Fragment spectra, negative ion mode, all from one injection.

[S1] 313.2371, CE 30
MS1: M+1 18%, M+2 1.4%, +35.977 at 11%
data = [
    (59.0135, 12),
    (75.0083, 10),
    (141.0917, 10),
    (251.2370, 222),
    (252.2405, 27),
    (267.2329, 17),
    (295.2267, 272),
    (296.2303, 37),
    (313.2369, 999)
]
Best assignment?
The ion is C18H33O4-. Likely class: Fatty Acyls. (p = 1.00). Observed at 4.8 min.
Assigned peaks: 59.0135 = C2H3O2- | 251.2370 = C17H31O- (loss of CH2O3) | 295.2267 = C18H31O3- (loss of H2O) | 313.2369 = precursor

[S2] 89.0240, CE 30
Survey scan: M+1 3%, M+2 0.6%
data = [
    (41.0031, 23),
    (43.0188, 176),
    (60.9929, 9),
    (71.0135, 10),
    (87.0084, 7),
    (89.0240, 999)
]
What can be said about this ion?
The ion is C3H5O3-. (p = 1.00). Observed at 4.8 min.
Assigned peaks: 41.0031 = C2HO- (loss of CH4O2) | 43.0188 = C2H3O- (loss of CH2O2) | 60.9929 = CHO3- (loss of C2H4) | 71.0135 = C3H3O2- (loss of H2O) | 89.0240 = precursor

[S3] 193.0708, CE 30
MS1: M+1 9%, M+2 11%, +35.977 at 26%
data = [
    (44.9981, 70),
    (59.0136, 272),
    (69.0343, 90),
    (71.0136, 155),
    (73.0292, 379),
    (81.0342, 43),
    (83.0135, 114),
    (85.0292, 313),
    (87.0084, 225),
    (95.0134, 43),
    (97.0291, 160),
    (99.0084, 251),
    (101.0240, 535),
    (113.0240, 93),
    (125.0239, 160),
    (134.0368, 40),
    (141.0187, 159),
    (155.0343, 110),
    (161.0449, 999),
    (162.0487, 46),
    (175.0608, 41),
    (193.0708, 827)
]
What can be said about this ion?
[M-H]- of C7H14O6. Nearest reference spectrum Quebrachitol, COC1C(O)C(O)C(O)C(O)C1O; the fit is partial, so an isomer is as likely. Belongs to Organic oxygen compounds > Organooxygen compounds. Observed at 4.8 min.
Assigned peaks: 59.0136 = C2H3O2- | 69.0343 = C4H5O- | 71.0136 = C3H3O2- | 73.0292 = C3H5O2- | 81.0342 = C5H5O- | 83.0135 = C4H3O2- | 85.0292 = C4H5O2- | 87.0084 = C3H3O3- | 95.0134 = C5H3O2- (loss of C2H10O4) | 97.0291 = C5H5O2- (loss of C2H8O4) | 99.0084 = C4H3O3- (loss of C3H10O3) | 101.0240 = C4H5O3- (loss of C3H8O3) | 113.0240 = C5H5O3- (loss of C2H8O3) | 125.0239 = C6H5O3- (loss of CH8O3) | 141.0187 = C6H5O4- (loss of CH8O2) | 161.0449 = C6H9O5- (loss of CH4O) | 175.0608 = C7H11O5- (loss of H2O) | 193.0708 = precursor

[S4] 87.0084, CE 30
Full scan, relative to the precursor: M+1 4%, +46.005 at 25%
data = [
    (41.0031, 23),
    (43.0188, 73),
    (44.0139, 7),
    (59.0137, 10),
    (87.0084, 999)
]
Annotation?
The ion is C3H3O3-. (p = 1.00). Observed at 4.8 min.
Assigned peaks: 41.0031 = C2HO- (loss of CH2O2) | 43.0188 = C2H3O- (loss of CO2) | 59.0137 = C2H3O2- (loss of CO) | 87.0084 = precursor

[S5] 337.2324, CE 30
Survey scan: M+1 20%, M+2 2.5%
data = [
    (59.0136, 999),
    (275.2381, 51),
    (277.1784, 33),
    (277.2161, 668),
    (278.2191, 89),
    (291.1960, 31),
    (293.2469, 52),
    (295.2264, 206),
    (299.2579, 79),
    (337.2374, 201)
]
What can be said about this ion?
Not annotated. Observed at 4.9 min.

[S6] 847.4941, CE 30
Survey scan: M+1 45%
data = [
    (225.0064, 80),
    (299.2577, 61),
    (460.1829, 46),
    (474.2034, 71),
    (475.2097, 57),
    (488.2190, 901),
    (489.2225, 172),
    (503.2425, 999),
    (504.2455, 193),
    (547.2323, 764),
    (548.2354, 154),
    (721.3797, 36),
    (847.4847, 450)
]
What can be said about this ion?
No confident match or formula. Observed at 4.9 min.

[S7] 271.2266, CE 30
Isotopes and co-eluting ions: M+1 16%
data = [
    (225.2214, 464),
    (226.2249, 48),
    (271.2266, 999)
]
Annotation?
The ion is C16H31O3-. Likely class: Fatty Acyls. (p = 1.00). Observed at 4.9 min.
Assigned peaks: 225.2214 = C15H29O- (loss of CH2O2) | 271.2266 = precursor

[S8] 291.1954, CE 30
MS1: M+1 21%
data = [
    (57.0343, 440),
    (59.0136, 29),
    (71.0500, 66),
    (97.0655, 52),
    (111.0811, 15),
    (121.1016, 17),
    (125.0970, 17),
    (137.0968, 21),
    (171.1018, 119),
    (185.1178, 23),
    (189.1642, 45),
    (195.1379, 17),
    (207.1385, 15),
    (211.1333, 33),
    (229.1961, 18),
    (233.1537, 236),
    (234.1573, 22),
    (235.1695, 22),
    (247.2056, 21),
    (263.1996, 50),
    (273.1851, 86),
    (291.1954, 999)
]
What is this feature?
The ion is C18H27O3-. Likely class: Fatty Acyls. (p = 1.00). Observed at 4.8 min.
Assigned peaks: 57.0343 = C3H5O- | 59.0136 = C2H3O2- | 71.0500 = C4H7O- | 97.0655 = C6H9O- | 137.0968 = C9H13O- | 171.1018 = C9H15O3- | 185.1178 = C10H17O3- | 189.1642 = C14H21- | 211.1333 = C12H19O3- (loss of C6H8) | 229.1961 = C17H25- (loss of CH2O3) | 233.1537 = C15H21O2- (loss of C3H6O) | 235.1695 = C15H23O2- (loss of C3H4O) | 247.2056 = C17H27O- (loss of CO2) | 263.1996 = C17H27O2- (loss of CO) | 273.1851 = C18H25O2- (loss of H2O) | 291.1954 = precursor

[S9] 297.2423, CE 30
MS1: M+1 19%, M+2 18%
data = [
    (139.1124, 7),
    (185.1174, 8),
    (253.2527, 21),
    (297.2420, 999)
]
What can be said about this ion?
The ion is C18H33O3-. (p = 1.00). Observed at 4.9 min.
Assigned peaks: 139.1124 = C9H15O- | 185.1174 = C10H17O3- | 253.2527 = C17H33O- (loss of CO2) | 297.2420 = precursor

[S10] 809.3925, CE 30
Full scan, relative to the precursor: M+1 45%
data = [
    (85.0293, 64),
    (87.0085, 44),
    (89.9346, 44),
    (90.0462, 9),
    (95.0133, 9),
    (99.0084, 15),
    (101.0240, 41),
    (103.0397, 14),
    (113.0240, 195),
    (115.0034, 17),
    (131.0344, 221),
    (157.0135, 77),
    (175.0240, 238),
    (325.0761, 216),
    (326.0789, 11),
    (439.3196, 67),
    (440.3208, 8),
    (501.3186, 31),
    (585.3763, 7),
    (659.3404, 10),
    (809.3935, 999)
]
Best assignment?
Ion C41H61O16-, likely [M-H]- of C41H62O16; structure open. (p = 0.99). Observed at 4.9 min.
Assigned peaks: 85.0293 = C4H5O2- | 87.0085 = C3H3O3- | 99.0084 = C4H3O3- | 101.0240 = C4H5O3- | 103.0397 = C4H7O3- | 113.0240 = C5H5O3- | 115.0034 = C4H3O4- | 131.0344 = C5H7O4- | 157.0135 = C6H5O5- | 175.0240 = C6H7O6- | 325.0761 = C11H17O11- | 439.3196 = C29H43O3- | 501.3186 = C30H45O6- | 659.3404 = C36H51O11- | 809.3935 = precursor

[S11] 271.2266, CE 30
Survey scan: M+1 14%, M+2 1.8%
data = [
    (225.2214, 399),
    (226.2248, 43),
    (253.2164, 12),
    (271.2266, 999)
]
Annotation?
The ion is C16H31O3-. Likely class: Fatty Acyls. (p = 1.00). Observed at 4.8 min.
Assigned peaks: 225.2214 = C15H29O- (loss of CH2O2) | 271.2266 = precursor

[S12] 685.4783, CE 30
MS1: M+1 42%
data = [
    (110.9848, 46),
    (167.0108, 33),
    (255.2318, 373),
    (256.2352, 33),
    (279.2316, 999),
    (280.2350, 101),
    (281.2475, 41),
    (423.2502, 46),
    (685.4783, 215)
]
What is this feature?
Ion C38H70O8P-, likely [M-H]- of C38H71O8P; structure open. Likely class: Glycerophospholipids. (p = 1.00). Observed at 4.9 min.
Assigned peaks: 110.9848 = CH4O4P- | 255.2318 = C16H31O2- | 279.2316 = C18H31O2- | 281.2475 = C18H33O2- | 423.2502 = C20H40O7P- | 685.4783 = precursor
Candidates for C38H71O8P [M-H]-, with the chance of each: 0.13 CCCCCC=CCC=CCCCCCCCC(=O)OCC(COP(=O)(O)OC)OC(=O)CCCCCCCCCCCCCCC (in silico) | 0.11 CCCCCCC=CCCCCCCCC(=O)OCC(COP(=O)(O)OC)OC(=O)CCCCCCCC=CCCCCCCCC | 0.04 CCCCCCCC=CCCCCCCCC(=O)OCC(COP(=O)(O)OC)OC(=O)CCCCCCCC=CCCCCCCC | 0.72 other

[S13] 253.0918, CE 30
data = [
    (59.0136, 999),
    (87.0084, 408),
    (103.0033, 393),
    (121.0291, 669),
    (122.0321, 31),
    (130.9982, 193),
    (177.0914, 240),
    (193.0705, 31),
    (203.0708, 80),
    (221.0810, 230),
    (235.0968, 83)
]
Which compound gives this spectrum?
The ion is C9H17O8-. (p = 0.99). Observed at 4.8 min.
Assigned peaks: 59.0136 = C2H3O2- | 87.0084 = C3H3O3- | 103.0033 = C3H3O4- | 121.0291 = C7H5O2- | 130.9982 = C4H3O5-
Candidates for C7H14O6 [M+CH3COO]-, with the chance of each: 0.10 Quebrachitol, COC1C(O)C(O)C(O)C(O)C1O | 0.04 Methyl beta-galactoside, COC1OC(CO)C(O)C(O)C1O | 0.86 other

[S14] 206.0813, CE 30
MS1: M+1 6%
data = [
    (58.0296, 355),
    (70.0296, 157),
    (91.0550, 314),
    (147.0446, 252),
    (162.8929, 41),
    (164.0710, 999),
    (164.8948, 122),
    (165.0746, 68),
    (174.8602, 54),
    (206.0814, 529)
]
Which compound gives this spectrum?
[M-H]-, C11H13NO3, O=C(C)NC(Cc1ccccc1)C(=O)O, N-acetylphenylalanine [level 2]. Compound class: Organic acids and derivatives > Carboxylic acids and derivatives. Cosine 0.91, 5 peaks. Observed at 4.8 min.
Assigned peaks: 58.0296 = C2H4NO- | 70.0296 = C3H4NO- | 91.0550 = C7H7- (*Cc1ccccc1) | 147.0446 = C9H7O2- (*C(Cc1ccccc1)C(=O)O) | 164.0710 = C9H10NO2- (loss of C2H2O) | 206.0814 = precursor

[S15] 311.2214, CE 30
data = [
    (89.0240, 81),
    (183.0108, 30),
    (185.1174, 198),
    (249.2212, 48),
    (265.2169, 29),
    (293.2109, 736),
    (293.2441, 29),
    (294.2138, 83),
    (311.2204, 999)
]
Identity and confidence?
The ion is C18H31O4-. Likely class: Fatty Acyls. (p = 1.00). Observed at 4.8 min.
Assigned peaks: 89.0240 = C3H5O3- | 185.1174 = C10H17O3- | 249.2212 = C17H29O- (loss of CH2O3) | 293.2109 = C18H29O3- (loss of H2O) | 311.2204 = precursor

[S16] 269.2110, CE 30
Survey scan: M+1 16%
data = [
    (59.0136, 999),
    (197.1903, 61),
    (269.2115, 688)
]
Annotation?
The ion is C16H29O3-. (p = 0.99). Observed at 4.8 min.
Assigned peaks: 59.0136 = C2H3O2- | 197.1903 = C13H25O- (loss of C3H4O2) | 269.2115 = precursor

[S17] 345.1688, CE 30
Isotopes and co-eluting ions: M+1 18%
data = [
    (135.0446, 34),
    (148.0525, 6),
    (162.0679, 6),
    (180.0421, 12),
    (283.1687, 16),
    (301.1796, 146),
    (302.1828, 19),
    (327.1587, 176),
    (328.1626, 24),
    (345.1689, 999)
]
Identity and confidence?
Ion C20H25O5-, likely [M-H]- of C20H26O5; structure open. (p = 0.98). Observed at 4.9 min.
Assigned peaks: 135.0446 = C8H7O2- | 283.1687 = C19H23O2- (loss of CH2O3) | 301.1796 = C19H25O3- (loss of CO2) | 327.1587 = C20H23O4- (loss of H2O) | 345.1689 = precursor

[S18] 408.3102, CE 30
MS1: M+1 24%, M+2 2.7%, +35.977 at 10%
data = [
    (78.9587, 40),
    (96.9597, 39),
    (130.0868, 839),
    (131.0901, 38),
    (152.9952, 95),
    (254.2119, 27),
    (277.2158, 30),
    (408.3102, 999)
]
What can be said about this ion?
Ion C24H42NO4-, likely [M-H]- of C24H43NO4; structure open. Likely class: Carboxylic acids and derivatives. (p = 0.97). Observed at 4.8 min.
Assigned peaks: 130.0868 = C6H12NO2- | 408.3102 = precursor

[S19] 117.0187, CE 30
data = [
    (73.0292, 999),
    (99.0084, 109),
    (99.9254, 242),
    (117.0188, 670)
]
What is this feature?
Ion C4H5O4-, likely [M-H]- of C4H6O4; structure open. (p = 0.99). Observed at 4.8 min.
Assigned peaks: 73.0292 = C3H5O2- (loss of CO2) | 99.0084 = C4H3O3- (loss of H2O) | 117.0188 = precursor
Candidates for C4H6O4 [M-H]-, with the chance of each: 0.38 Succinic acid, O=C(O)CCC(=O)O | 0.62 other

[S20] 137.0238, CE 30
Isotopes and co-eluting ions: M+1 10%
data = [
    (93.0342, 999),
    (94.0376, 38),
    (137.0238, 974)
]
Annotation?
The ion is C7H5O3-. May be an in-source fragment. (p = 1.00). Observed at 4.8 min.
Assigned peaks: 93.0342 = C6H5O- (loss of CO2) | 137.0238 = precursor

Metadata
Organism: Medicago sativa (alfalfa silage)
MS platform: Thermo Orbitrap Exploris 120
Method: negative mode
Material: alfalfa silage
Treatment: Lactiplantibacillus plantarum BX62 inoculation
This injection: factor: BX62 inoculation; sample source: BX62 Silage; chromatography: Reversed phase; Phenomenex Kinetex HILIC (50 x 2.1 mm, 2.6 μm)
Study: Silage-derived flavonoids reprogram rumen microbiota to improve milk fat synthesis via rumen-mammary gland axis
